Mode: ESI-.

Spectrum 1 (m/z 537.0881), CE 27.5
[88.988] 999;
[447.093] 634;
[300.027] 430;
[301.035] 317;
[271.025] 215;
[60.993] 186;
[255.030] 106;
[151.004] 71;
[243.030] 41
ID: Ion formula probably C23H21O15-. Likely class: Flavonoids. Confidence 0.79.
Assigned peaks: 60.993 = CHO3-; 88.988 = C2HO4-; 243.030 = C13H7O5-; 300.027 = C15H8O7-•; 301.035 = C15H9O7-; 447.093 = C21H19O11- (C2H2O4 lost)

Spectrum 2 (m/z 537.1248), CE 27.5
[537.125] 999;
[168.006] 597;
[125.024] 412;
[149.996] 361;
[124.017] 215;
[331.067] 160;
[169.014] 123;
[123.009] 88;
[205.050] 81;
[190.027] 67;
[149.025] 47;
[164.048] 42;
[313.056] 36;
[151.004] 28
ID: Ion C24H25O14-, likely [M-H]- of C24H26O14; structure open. Confidence 0.99.
Assigned peaks: 124.017 = C6H4O3-•; 125.024 = C6H5O3-; 149.025 = C8H5O3-; 168.006 = C7H4O5-•; 169.014 = C7H5O5-; 190.027 = C10H6O4-•; 205.050 = C11H9O4-; 313.056 = C13H13O9-; 331.067 = C13H15O10-; 537.125 = C24H25O14- precursor

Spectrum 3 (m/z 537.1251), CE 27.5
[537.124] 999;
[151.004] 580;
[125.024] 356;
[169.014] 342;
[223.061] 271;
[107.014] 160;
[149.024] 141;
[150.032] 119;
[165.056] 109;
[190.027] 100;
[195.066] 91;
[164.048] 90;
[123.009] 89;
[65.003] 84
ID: Ion C24H25O14-, likely [M-H]- of C24H26O14; structure open. Confidence 0.99.
Assigned peaks: 65.003 = C4HO-; 125.024 = C6H5O3-; 149.024 = C8H5O3-; 150.032 = C8H6O3-•; 164.048 = C9H8O3-•; 165.056 = C9H9O3-; 169.014 = C7H5O5-; 190.027 = C10H6O4-•; 195.066 = C10H11O4-; 223.061 = C11H11O5-; 537.124 = C24H25O14- precursor

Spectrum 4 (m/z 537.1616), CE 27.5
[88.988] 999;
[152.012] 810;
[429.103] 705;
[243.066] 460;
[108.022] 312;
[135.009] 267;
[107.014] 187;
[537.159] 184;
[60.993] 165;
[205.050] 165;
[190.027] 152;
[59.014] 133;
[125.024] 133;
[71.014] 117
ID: Ion C25H29O13-, likely [M-H]- of C25H30O13; structure open. Confidence 0.94.
Assigned peaks: 59.014 = C2H3O2-; 60.993 = CHO3-; 71.014 = C3H3O2-; 88.988 = C2HO4-; 108.022 = C6H4O2-•; 125.024 = C6H5O3-; 152.012 = C7H4O4-•; 190.027 = C10H6O4-•; 205.050 = C11H9O4-; 243.066 = C14H11O4-; 429.103 = C18H21O12-; 537.159 = C25H29O13- precursor

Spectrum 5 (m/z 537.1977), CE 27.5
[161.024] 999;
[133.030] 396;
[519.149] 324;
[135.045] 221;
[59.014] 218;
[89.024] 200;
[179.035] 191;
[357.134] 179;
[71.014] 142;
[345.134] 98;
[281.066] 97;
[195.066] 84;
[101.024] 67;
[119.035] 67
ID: Ion C26H33O12-, likely [M-H]- of C26H34O12; structure open. Confidence 0.94.
Assigned peaks: 59.014 = C2H3O2-; 71.014 = C3H3O2-; 89.024 = C3H5O3-; 101.024 = C4H5O3-; 119.035 = C4H7O4-; 133.030 = C8H5O2-; 135.045 = C8H7O2-; 161.024 = C9H5O3-; 179.035 = C9H7O4-; 195.066 = C10H11O4-; 345.134 = C19H21O6-; 357.134 = C20H21O6-
Possible structures (probability): O=C(C=Cc1ccc(O)c(O)c1)OCC1OC(OCCC=CCC2C(O)CCC2C(=O)O)C(O)C(O)C1O as [M-H]- (in silico) (9%); CC(C)=CC(=O)C=C(C)CCOC1OC(COC(=O)C=Cc2ccc(O)c(O)c2)C(O)C(O)C1O as [M+HCOO]- (4%); not listed (87%)

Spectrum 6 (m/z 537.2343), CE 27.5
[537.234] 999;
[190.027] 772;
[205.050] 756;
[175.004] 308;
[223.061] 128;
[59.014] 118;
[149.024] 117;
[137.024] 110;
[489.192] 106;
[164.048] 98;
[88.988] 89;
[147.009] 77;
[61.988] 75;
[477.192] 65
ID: Ion C27H37O11-, likely [M-H]- of C27H38O11; structure open. Confidence 0.99.
Assigned peaks: 59.014 = C2H3O2-; 88.988 = C2HO4-; 137.024 = C7H5O3-; 149.024 = C8H5O3-; 164.048 = C9H8O3-•; 190.027 = C10H6O4-•; 205.050 = C11H9O4-; 223.061 = C11H11O5-; 537.234 = C27H37O11- precursor

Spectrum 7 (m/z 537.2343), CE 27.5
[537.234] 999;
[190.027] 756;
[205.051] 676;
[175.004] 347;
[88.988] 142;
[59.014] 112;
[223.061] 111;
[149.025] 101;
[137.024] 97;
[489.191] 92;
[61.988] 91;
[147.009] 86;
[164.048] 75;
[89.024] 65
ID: The ion is C27H37O11-. Confidence 1.00.
Assigned peaks: 59.014 = C2H3O2-; 88.988 = C2HO4-; 89.024 = C3H5O3-; 137.024 = C7H5O3-; 149.025 = C8H5O3-; 190.027 = C10H6O4-•; 205.051 = C11H9O4-; 223.061 = C11H11O5-; 537.234 = C27H37O11- precursor

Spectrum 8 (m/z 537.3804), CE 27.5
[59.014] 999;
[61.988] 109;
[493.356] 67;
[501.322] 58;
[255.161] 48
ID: The ion is C31H53O7-. Confidence 0.94.
Assigned peaks: 59.014 = C2H3O2-; 255.161 = C14H23O4-

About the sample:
Study organism: Rosa multiflora
Instrument: Q Exactive
Study: Reference metabolome of Rosa multiflora, several tissues, redundant spectra removed
